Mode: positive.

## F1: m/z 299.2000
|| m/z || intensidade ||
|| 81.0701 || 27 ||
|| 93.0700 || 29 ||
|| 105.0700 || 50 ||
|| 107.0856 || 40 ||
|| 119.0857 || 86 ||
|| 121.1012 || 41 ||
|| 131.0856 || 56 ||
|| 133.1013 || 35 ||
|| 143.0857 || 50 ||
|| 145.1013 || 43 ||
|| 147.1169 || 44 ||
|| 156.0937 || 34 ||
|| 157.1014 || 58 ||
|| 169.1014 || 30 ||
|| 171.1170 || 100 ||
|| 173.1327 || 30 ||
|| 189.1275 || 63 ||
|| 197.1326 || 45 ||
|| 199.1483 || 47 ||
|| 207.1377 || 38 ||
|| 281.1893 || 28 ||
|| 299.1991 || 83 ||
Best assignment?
Not annotated. RT 10.0 min.

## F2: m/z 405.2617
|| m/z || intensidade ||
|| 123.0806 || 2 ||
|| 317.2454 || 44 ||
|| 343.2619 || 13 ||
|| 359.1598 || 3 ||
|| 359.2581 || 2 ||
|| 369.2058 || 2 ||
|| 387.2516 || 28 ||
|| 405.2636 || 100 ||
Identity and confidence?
Likely formula C22H38O5 ([M+Na]+, ion C22H38NaO5+). RT 10.1 min.
Assigned peaks: 123.0806 C8H11O+; 317.2454 C19H34NaO2+ (loss of C3H4O3); 343.2619 C21H36NaO2+ (loss of CH2O3); 387.2516 C22H36NaO4+ (loss of H2O); 405.2636 precursor

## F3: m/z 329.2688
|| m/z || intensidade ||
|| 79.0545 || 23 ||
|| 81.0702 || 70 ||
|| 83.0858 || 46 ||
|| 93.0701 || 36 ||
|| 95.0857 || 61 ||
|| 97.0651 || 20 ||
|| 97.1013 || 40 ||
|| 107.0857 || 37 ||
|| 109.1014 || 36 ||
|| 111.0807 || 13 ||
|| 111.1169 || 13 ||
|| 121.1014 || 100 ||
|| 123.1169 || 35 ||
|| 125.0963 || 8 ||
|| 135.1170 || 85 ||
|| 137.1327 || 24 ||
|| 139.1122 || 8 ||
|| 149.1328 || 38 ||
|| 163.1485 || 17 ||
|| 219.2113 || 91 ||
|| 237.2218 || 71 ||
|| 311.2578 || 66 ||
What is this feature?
Likely formula C19H36O4 ([M+H]+, ion C19H37O4+). Class: Glycerolipids. RT 10.2 min.
Assigned peaks: 79.0545 C6H7+; 81.0702 C6H9+; 83.0858 C6H11+; 93.0701 C7H9+; 95.0857 C7H11+; 97.0651 C6H9O+; 97.1013 C7H13+; 107.0857 C8H11+; 109.1014 C8H13+; 111.0807 C7H11O+; 111.1169 C8H15+; 121.1014 C9H13+; 123.1169 C9H15+; 125.0963 C8H13O+; 135.1170 C10H15+; 137.1327 C10H17+; 139.1122 C9H15O+; 149.1328 C11H17+; 163.1485 C12H19+; 219.2113 C16H27+; 237.2218 C16H29O+ (loss of C3H8O3); 311.2578 C19H35O3+ (loss of H2O)

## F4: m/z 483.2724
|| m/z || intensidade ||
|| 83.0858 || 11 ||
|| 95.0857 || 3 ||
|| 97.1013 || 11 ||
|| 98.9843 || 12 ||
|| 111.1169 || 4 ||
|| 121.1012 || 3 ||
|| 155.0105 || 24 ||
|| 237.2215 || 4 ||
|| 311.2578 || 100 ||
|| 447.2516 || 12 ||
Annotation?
Likely formula C22H43O9P ([M+H]+, ion C22H44O9P+). Class: Glycerophospholipids. RT 10.6 min.
Assigned peaks: 83.0858 C6H11+; 97.1013 C7H13+; 98.9843 H4O4P+; 155.0105 C3H8O5P+; 311.2578 C19H35O3+; 447.2516 C22H40O7P+ (loss of 2 H2O)

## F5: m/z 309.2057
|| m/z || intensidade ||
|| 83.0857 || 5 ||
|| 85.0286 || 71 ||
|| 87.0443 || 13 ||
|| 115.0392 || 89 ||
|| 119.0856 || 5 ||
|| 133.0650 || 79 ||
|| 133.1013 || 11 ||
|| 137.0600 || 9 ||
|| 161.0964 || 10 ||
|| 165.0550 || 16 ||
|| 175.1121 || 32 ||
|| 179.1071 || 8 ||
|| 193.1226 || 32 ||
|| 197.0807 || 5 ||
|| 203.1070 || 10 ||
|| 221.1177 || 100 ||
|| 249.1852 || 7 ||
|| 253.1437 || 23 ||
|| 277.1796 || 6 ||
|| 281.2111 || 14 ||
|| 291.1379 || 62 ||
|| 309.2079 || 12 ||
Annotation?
Ion formula C18H29O4+; adduct and structure open. RT 10.3 min.
Assigned peaks: 83.0857 C6H11+; 85.0286 C4H5O2+; 87.0443 C4H7O2+; 115.0392 C5H7O3+; 119.0856 C9H11+; 133.0650 C9H9O+; 133.1013 C10H13+; 137.0600 C8H9O2+; 161.0964 C11H13O+; 165.0550 C9H9O3+; 175.1121 C12H15O+; 179.1071 C11H15O2+; 193.1226 C12H17O2+; 197.0807 C10H13O4+; 221.1177 C13H17O3+ (loss of C5H12O); 249.1852 C16H25O2+ (loss of C2H4O2); 253.1437 C14H21O4+ (loss of C4H8); 277.1796 C17H25O3+ (loss of CH4O); 281.2111 C17H29O3+ (loss of CO); 309.2079 precursor

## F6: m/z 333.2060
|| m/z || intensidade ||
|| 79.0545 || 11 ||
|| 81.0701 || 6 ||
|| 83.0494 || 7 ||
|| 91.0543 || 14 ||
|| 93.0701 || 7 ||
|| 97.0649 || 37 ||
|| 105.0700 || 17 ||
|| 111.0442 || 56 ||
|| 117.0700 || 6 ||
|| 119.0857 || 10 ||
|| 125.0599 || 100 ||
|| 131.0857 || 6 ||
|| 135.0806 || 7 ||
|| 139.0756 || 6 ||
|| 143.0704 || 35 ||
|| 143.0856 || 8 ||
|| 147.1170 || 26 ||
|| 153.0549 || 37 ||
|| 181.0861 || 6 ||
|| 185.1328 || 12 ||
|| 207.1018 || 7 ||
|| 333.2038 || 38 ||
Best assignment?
Likely formula C20H28O4 ([M+H]+, ion C20H29O4+). RT 10.0 min.
Assigned peaks: 79.0545 C6H7+; 81.0701 C6H9+; 83.0494 C5H7O+; 91.0543 C7H7+; 93.0701 C7H9+; 97.0649 C6H9O+; 105.0700 C8H9+; 111.0442 C6H7O2+; 117.0700 C9H9+; 119.0857 C9H11+; 125.0599 C7H9O2+; 131.0857 C10H11+; 135.0806 C9H11O+; 139.0756 C8H11O2+; 143.0704 C7H11O3+; 143.0856 C11H11+; 147.1170 C11H15+; 153.0549 C8H9O3+; 181.0861 C10H13O3+; 185.1328 C14H17+; 207.1018 C12H15O3+; 333.2038 precursor

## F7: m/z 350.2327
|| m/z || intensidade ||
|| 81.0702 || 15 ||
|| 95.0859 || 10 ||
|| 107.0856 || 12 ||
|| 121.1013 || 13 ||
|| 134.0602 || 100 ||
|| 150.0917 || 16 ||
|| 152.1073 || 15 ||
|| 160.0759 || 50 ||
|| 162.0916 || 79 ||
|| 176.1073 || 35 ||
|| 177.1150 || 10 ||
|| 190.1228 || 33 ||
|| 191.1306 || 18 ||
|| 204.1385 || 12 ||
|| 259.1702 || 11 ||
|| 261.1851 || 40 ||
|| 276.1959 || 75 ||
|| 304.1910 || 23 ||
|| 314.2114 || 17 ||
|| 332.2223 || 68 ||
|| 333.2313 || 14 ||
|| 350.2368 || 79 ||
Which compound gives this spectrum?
Unassigned. RT 10.5 min.

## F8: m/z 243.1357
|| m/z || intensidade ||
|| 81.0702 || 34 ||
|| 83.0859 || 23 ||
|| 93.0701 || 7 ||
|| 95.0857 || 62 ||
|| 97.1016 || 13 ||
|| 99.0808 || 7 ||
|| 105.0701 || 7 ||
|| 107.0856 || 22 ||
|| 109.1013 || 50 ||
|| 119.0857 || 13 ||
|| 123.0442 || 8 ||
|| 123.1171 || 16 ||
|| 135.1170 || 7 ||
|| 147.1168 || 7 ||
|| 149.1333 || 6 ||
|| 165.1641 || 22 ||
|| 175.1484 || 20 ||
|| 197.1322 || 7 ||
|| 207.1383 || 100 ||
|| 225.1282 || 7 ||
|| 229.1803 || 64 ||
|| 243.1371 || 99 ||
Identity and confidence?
Ion formula C14H20NaO2+; adduct and structure open. Another ion of the same compound would help confirm this. RT 10.2 min.
Assigned peaks: 81.0702 C6H9+; 83.0859 C6H11+; 93.0701 C7H9+; 95.0857 C7H11+; 97.1016 C7H13+; 99.0808 C6H11O+; 105.0701 C8H9+; 107.0856 C8H11+; 109.1013 C8H13+; 119.0857 C9H11+; 123.0442 C7H7O2+; 123.1171 C9H15+; 135.1170 C10H15+; 147.1168 C11H15+ (loss of C3H5NaO2); 149.1333 C11H17+ (loss of C3H3NaO2); 175.1484 C13H19+ (loss of CHNaO2); 207.1383 C13H19O2+ (loss of CHNa); 243.1371 precursor

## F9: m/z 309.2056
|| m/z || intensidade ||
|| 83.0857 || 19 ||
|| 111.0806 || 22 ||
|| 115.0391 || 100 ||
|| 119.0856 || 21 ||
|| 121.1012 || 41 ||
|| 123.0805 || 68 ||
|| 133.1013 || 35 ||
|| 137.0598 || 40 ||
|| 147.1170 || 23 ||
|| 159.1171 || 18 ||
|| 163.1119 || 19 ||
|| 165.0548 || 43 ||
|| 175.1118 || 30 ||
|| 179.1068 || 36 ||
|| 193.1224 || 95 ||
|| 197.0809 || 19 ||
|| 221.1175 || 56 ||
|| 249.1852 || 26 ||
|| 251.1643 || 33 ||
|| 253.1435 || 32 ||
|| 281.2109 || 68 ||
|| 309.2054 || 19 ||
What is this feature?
Ion formula C18H29O4+; adduct and structure open. RT 9.9 min.
Assigned peaks: 83.0857 C6H11+; 111.0806 C7H11O+; 115.0391 C5H7O3+; 119.0856 C9H11+; 121.1012 C9H13+; 123.0805 C8H11O+; 133.1013 C10H13+; 137.0598 C8H9O2+; 147.1170 C11H15+; 159.1171 C12H15+; 163.1119 C11H15O+; 165.0548 C9H9O3+; 175.1118 C12H15O+; 179.1068 C11H15O2+; 193.1224 C12H17O2+; 197.0809 C10H13O4+; 221.1175 C13H17O3+ (loss of C5H12O); 249.1852 C16H25O2+ (loss of C2H4O2); 251.1643 C15H23O3+ (loss of C3H6O); 253.1435 C14H21O4+ (loss of C4H8); 281.2109 C17H29O3+ (loss of CO); 309.2054 precursor

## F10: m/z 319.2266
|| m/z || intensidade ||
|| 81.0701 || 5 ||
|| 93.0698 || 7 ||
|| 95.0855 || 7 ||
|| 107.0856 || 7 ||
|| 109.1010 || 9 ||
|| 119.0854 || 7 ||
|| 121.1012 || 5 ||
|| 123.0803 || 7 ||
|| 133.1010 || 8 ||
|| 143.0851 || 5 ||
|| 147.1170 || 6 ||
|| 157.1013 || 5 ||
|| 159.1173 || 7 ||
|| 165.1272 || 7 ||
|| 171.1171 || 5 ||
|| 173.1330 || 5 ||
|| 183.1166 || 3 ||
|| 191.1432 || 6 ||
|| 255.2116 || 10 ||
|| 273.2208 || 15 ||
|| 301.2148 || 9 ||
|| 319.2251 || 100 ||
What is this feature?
No annotation. RT 10.4 min.

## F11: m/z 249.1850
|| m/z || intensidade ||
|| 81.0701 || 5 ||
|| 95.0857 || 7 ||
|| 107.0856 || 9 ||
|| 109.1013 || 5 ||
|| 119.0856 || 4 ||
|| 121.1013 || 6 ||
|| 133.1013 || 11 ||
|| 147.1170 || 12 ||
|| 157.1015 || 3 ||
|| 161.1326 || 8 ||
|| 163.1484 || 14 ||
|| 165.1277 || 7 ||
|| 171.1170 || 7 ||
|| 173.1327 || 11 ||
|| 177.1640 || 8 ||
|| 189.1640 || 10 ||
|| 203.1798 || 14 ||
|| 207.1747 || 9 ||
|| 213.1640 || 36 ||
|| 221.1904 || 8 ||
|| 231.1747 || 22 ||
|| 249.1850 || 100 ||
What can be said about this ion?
Ion formula C16H25O2+; adduct and structure open. Co-elutes with F9, which gives this ion as a fragment: possibly formed in the source. RT 9.9 min.
Assigned peaks: 81.0701 C6H9+; 95.0857 C7H11+; 107.0856 C8H11+; 109.1013 C8H13+; 119.0856 C9H11+; 121.1013 C9H13+; 133.1013 C10H13+; 147.1170 C11H15+; 161.1326 C12H17+ (loss of C4H8O2); 163.1484 C12H19+ (loss of C4H6O2); 165.1277 C11H17O+ (loss of C5H8O); 171.1170 C13H15+ (loss of C3H10O2); 173.1327 C13H17+ (loss of C3H8O2); 177.1640 C13H21+ (loss of C3H4O2); 189.1640 C14H21+ (loss of C2H4O2); 203.1798 C15H23+ (loss of CH2O2); 207.1747 C14H23O+ (loss of C2H2O); 213.1640 C16H21+ (loss of 2 H2O); 221.1904 C15H25O+ (loss of CO); 231.1747 C16H23O+ (loss of H2O); 249.1850 precursor

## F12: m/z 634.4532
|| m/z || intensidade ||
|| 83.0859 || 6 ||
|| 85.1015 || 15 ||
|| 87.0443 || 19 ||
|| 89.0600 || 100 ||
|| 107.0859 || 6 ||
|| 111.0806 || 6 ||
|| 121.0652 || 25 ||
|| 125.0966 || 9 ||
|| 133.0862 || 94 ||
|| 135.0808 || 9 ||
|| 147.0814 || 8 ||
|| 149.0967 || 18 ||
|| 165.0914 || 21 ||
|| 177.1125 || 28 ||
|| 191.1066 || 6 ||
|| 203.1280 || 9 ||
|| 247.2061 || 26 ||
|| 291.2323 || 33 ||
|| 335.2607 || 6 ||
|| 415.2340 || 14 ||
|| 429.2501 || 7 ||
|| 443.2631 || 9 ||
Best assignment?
Formula C33H60O10, ion [M+NH4]+. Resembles Nonoxynol-9 (C(COCCOCCOCCO)OCCOCCOCCOCCOCCOc1ccc(CCCCCCCCC)cc1) but not peak for peak; possibly an isomer. (Phenol ethers). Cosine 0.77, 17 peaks. RT 10.7 min.
Assigned peaks: 85.1015 C6H13+; 87.0443 C4H7O2+; 89.0600 C4H9O2+; 121.0652 C8H9O+; 133.0862 C6H13O3+; 135.0808 C9H11O+; 147.0814 C10H11O+; 149.0967 C10H13O+; 165.0914 C10H13O2+; 177.1125 C8H17O4+; 191.1066 C12H15O2+; 247.2061 C17H27O+; 291.2323 C19H31O2+

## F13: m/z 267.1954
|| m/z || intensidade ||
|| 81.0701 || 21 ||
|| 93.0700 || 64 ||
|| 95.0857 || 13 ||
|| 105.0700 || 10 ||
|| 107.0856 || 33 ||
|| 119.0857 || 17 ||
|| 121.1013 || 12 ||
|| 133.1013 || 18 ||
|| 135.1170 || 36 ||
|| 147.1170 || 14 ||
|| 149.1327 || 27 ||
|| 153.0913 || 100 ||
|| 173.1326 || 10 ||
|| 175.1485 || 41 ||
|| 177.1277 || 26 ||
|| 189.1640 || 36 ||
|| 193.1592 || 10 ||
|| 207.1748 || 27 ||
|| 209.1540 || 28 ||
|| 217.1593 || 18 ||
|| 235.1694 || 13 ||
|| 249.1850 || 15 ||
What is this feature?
Ion formula C16H27O3+; adduct and structure open. RT 10.4 min.
Assigned peaks: 81.0701 C6H9+; 93.0700 C7H9+; 95.0857 C7H11+; 105.0700 C8H9+; 107.0856 C8H11+; 119.0857 C9H11+; 121.1013 C9H13+; 133.1013 C10H13+; 135.1170 C10H15+; 147.1170 C11H15+; 149.1327 C11H17+; 153.0913 C9H13O2+; 173.1326 C13H17+ (loss of C3H10O3); 175.1485 C13H19+ (loss of C3H8O3); 177.1277 C12H17O+ (loss of C4H10O2); 189.1640 C14H21+ (loss of C2H6O3); 193.1592 C13H21O+ (loss of C3H6O2); 207.1748 C14H23O+ (loss of C2H4O2); 209.1540 C13H21O2+ (loss of C3H6O); 217.1593 C15H21O+ (loss of CH6O2); 235.1694 C15H23O2+ (loss of CH4O); 249.1850 C16H25O2+ (loss of H2O)
Chance of each structure for C16H26O3 [M+H]+: COC(=O)C=C(C)CCC=C(C)CCC1OC1(C)C, p=16%; none of these, p=84%

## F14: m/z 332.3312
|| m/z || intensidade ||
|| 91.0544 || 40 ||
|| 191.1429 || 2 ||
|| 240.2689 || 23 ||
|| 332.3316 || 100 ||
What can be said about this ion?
Benzyl-dimethyl-tetradecylammonium, CCCCCCCCCCCCCC[N+](C)(C)Cc1ccccc1 or a close isomer (C23H42N, [M]+). Class: Benzene and substituted derivatives. RT 10.7 min.
Assigned peaks: 91.0544 C7H7+; 240.2689 C16H34N+ (loss of C7H8); 332.3316 precursor
Chance of each structure for C23H42N [M]+: Benzyl-dimethyl-tetradecylammonium, CCCCCCCCCCCCCC[N+](C)(C)Cc1ccccc1, p=98%; none of these, p=2%

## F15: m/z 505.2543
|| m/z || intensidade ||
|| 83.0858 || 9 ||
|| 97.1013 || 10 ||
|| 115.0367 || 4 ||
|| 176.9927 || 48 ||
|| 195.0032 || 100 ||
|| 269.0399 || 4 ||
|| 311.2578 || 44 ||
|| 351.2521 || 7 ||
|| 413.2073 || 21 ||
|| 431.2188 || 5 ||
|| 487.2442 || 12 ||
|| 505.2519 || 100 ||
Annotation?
Lipid LPG 16:1 (C22H43O9P, [M+Na]+); chains and positions are not fixed. RT 10.6 min.
Assigned peaks: 83.0858 C6H11+; 97.1013 C7H13+; 176.9927 C3H7NaO5P+; 195.0032 C3H9NaO6P+; 311.2578 C19H35O3+; 413.2073 C19H35NaO6P+ (loss of C3H8O3); 487.2442 C22H41NaO8P+ (loss of H2O); 505.2519 precursor

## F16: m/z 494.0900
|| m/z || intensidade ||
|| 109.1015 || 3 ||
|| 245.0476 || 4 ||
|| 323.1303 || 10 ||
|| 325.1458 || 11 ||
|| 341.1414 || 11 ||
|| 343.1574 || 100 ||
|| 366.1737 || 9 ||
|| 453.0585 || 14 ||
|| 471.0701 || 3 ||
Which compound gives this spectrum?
No annotation. RT 10.5 min.

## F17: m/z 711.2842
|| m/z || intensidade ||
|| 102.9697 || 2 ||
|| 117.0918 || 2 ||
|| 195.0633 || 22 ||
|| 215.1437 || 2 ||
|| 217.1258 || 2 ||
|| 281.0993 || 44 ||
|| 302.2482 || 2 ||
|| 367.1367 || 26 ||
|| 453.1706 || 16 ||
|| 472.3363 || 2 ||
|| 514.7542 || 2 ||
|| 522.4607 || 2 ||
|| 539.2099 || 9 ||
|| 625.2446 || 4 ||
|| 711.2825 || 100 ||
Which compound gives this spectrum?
Ion formula C32H48NaO16+; adduct and structure open. RT 10.3 min.
Assigned peaks: 117.0918 C6H13O2+; 195.0633 C8H12NaO4+; 215.1437 C15H19O+; 281.0993 C12H18NaO6+; 367.1367 C16H24NaO8+; 539.2099 C24H36NaO12+; 711.2825 precursor

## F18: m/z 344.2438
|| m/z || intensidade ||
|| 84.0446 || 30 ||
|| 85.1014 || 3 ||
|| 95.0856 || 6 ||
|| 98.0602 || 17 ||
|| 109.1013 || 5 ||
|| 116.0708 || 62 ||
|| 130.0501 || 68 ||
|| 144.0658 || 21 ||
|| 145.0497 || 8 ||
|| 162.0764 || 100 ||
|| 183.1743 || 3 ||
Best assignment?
Likely formula C18H33NO5 ([M+H]+, ion C18H34NO5+). Class: Carboxylic acids and derivatives. RT 10.2 min.
Assigned peaks: 84.0446 C4H6NO+; 95.0856 C7H11+; 98.0602 C5H8NO+; 109.1013 C8H13+; 116.0708 C5H10NO2+; 130.0501 C5H8NO3+; 144.0658 C6H10NO3+; 145.0497 C6H9O4+; 162.0764 C6H12NO4+

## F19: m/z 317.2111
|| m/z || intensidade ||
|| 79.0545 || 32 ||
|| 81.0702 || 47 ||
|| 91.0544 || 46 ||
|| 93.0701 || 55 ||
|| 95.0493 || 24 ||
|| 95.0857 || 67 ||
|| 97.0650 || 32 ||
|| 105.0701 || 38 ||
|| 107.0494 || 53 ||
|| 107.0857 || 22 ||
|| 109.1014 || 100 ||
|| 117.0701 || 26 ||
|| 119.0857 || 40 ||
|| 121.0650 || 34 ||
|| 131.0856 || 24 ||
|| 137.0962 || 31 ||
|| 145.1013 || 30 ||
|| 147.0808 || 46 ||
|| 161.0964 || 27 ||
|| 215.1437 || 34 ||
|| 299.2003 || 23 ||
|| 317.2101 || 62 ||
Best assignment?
Ion formula C20H29O3+; adduct and structure open. RT 10.3 min.
Assigned peaks: 79.0545 C6H7+; 81.0702 C6H9+; 91.0544 C7H7+; 93.0701 C7H9+; 95.0493 C6H7O+; 95.0857 C7H11+; 97.0650 C6H9O+; 105.0701 C8H9+; 107.0494 C7H7O+; 107.0857 C8H11+; 109.1014 C8H13+; 117.0701 C9H9+; 119.0857 C9H11+; 121.0650 C8H9O+; 131.0856 C10H11+; 137.0962 C9H13O+; 145.1013 C11H13+; 147.0808 C10H11O+; 161.0964 C11H13O+; 215.1437 C15H19O+; 299.2003 C20H27O2+ (loss of H2O); 317.2101 precursor

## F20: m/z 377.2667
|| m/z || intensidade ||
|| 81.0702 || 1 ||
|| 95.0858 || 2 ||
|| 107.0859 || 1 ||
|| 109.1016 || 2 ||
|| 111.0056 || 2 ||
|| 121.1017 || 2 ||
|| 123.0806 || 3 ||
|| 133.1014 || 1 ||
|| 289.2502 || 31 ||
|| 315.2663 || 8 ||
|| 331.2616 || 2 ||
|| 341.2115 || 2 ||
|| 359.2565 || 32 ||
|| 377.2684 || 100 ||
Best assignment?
Likely formula C21H38O4 ([M+Na]+, ion C21H38NaO4+). RT 10.4 min.
Assigned peaks: 95.0858 C7H11+; 109.1016 C8H13+; 111.0056 C3H4NaO3+; 121.1017 C9H13+; 123.0806 C8H11O+; 289.2502 C18H34NaO+ (loss of C3H4O3); 315.2663 C20H36NaO+ (loss of CH2O3); 331.2616 C20H36NaO2+ (loss of CH2O2); 359.2565 C21H36NaO3+ (loss of H2O); 377.2684 precursor
Chance of each structure for C21H38O4 [M+Na]+: Rioprostil, CCCCC(C)(O)CC=CC1C(O)CC(=O)C1CCCCCCCO, p=12%; CCCCC(CC)CC(C)=CC1(CC)CC(CC)C(CC(=O)O)OO1, p=6%; none of these, p=82%

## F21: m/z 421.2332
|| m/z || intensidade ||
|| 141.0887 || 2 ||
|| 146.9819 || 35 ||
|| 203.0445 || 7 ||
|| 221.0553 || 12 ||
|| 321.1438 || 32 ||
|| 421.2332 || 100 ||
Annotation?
Likely formula C18H39O7P ([M+Na]+, ion C18H39NaO7P+). Class: Organic phosphoric acids and derivatives. RT 10.4 min.
Assigned peaks: 141.0887 C6H14NaO2+; 146.9819 C2H5NaO4P+; 203.0445 C6H13NaO4P+; 221.0553 C6H15NaO5P+; 321.1438 C12H27NaO6P+; 421.2332 precursor
Chance of each structure for C18H39O7P [M+Na]+: Tri(butoxyethyl)phosphate, CCCCOCCOP(=O)(OCCOCCCC)OCCOCCCC, p=17%; none of these, p=83%

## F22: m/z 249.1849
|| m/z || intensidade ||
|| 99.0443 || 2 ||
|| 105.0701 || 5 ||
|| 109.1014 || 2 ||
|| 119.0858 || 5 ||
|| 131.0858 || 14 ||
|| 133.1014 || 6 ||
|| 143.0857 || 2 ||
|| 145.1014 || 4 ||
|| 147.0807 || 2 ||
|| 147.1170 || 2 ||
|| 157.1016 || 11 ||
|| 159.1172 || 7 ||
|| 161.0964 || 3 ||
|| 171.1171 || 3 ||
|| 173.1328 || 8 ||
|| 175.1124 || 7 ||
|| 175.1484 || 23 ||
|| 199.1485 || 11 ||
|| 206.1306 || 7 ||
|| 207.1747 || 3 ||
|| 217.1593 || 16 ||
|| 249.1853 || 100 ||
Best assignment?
Ion formula C16H25O2+; adduct and structure open. RT 10.3 min.
Assigned peaks: 99.0443 C5H7O2+; 105.0701 C8H9+; 109.1014 C8H13+; 119.0858 C9H11+; 131.0858 C10H11+; 133.1014 C10H13+; 145.1014 C11H13+; 147.0807 C10H11O+; 147.1170 C11H15+; 159.1172 C12H15+ (loss of C4H10O2); 161.0964 C11H13O+ (loss of C5H12O); 171.1171 C13H15+ (loss of C3H10O2); 173.1328 C13H17+ (loss of C3H8O2); 175.1124 C12H15O+ (loss of C4H10O); 175.1484 C13H19+ (loss of C3H6O2); 199.1485 C15H19+ (loss of CH6O2); 206.1306 C13H18O2+•; 207.1747 C14H23O+ (loss of C2H2O); 217.1593 C15H21O+ (loss of CH4O); 249.1853 precursor

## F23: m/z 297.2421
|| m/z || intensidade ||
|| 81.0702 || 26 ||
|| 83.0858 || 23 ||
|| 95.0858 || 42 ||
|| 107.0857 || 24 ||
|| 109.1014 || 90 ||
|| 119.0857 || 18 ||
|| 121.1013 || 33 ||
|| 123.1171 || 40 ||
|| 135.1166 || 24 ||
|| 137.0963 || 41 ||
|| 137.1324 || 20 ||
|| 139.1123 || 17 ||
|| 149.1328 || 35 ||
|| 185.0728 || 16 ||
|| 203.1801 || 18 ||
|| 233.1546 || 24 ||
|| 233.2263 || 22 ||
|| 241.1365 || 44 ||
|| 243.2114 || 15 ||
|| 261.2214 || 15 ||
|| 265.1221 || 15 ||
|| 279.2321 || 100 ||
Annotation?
Ion formula C18H33O3+; adduct and structure open. RT 10.3 min.
Assigned peaks: 81.0702 C6H9+; 83.0858 C6H11+; 95.0858 C7H11+; 107.0857 C8H11+; 109.1014 C8H13+; 119.0857 C9H11+; 121.1013 C9H13+; 123.1171 C9H15+; 135.1166 C10H15+; 137.0963 C9H13O+; 137.1324 C10H17+; 139.1123 C9H15O+; 149.1328 C11H17+; 203.1801 C15H23+ (loss of C3H10O3); 233.2263 C17H29+ (loss of CH2O2 + H2O); 243.2114 C18H27+ (loss of 3 H2O); 261.2214 C18H29O+ (loss of 2 H2O); 279.2321 C18H31O2+ (loss of H2O)

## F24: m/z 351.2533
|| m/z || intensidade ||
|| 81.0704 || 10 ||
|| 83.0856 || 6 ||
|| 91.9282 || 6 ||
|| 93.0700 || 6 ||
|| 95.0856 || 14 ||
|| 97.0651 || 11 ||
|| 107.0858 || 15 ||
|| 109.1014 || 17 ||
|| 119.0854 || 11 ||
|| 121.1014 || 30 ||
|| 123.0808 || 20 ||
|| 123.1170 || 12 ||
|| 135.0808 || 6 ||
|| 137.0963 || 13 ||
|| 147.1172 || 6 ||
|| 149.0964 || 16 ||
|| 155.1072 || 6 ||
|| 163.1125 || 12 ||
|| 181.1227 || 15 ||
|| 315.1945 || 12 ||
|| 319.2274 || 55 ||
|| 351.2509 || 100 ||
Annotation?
Unassigned. RT 10.6 min.

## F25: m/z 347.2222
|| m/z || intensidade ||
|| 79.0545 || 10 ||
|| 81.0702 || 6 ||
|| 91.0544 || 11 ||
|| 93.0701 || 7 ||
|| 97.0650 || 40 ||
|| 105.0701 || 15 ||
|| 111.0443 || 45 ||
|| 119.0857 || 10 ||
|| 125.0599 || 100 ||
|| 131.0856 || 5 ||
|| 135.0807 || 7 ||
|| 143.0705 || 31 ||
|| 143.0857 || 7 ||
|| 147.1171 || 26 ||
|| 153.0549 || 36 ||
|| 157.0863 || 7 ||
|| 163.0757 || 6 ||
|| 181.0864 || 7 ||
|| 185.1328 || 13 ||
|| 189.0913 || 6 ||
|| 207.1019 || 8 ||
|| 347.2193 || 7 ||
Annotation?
Likely formula C21H30O4 ([M+H]+, ion C21H31O4+). RT 10.5 min.
Assigned peaks: 79.0545 C6H7+; 81.0702 C6H9+; 91.0544 C7H7+; 93.0701 C7H9+; 97.0650 C6H9O+; 105.0701 C8H9+; 111.0443 C6H7O2+; 119.0857 C9H11+; 125.0599 C7H9O2+; 131.0856 C10H11+; 135.0807 C9H11O+; 143.0705 C7H11O3+; 143.0857 C11H11+; 147.1171 C11H15+; 153.0549 C8H9O3+; 157.0863 C8H13O3+; 163.0757 C10H11O2+; 181.0864 C10H13O3+; 185.1328 C14H17+; 189.0913 C12H13O2+; 207.1019 C12H15O3+; 347.2193 precursor

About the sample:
Sample origin: Pseudo-nitzschia delicatissima
Mass spectrometer: Q-Exactive
Study design: Untargeted metabolomics of dissolved organic matter from cultures of five Pseudo-nitzschia species and from coastal seawater samples. Cultures were sampled as filtered (DOM) or unfiltered material, alongside culture medium and procedure blanks.
Material: culture dissolved organic matter
Extract: filtered (DOM)
Dataset: Pseudonitzschia Metabolomes
